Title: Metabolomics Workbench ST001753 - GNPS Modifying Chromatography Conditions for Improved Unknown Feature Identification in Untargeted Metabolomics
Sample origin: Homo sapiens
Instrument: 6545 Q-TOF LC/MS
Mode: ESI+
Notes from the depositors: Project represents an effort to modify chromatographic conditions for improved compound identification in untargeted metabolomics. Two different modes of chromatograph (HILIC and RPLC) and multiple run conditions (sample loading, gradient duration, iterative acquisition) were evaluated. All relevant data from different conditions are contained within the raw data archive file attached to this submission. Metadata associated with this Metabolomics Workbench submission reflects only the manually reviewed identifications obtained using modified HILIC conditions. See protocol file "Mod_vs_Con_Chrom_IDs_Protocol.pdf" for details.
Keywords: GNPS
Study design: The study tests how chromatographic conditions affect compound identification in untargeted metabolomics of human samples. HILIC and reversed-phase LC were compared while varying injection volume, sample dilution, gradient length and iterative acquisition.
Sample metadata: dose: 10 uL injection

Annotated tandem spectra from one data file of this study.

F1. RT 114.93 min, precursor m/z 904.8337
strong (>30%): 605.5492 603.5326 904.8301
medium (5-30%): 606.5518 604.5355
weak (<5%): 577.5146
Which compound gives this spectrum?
triacylglycerol; TG 54:2; C57H106O6; [M+NH4]+.

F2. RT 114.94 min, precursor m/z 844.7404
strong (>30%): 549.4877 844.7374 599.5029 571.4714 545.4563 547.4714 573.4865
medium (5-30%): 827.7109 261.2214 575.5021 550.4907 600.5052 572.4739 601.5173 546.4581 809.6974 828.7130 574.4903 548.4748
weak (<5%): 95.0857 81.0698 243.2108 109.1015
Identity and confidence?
triacylglycerol; TG 50:4; C53H94O6; [M+NH4]+.

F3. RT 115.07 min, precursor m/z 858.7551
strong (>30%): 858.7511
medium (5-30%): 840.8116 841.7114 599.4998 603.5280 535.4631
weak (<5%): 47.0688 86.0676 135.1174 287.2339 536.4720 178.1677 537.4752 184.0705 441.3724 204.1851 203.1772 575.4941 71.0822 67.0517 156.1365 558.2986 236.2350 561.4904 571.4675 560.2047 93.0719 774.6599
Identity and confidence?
Peaks explained: 774.6599 C48H88NO6+, 441.3724 C30H49O2+, 135.1174 C10H15+. Level 4: C54H100NO6+.
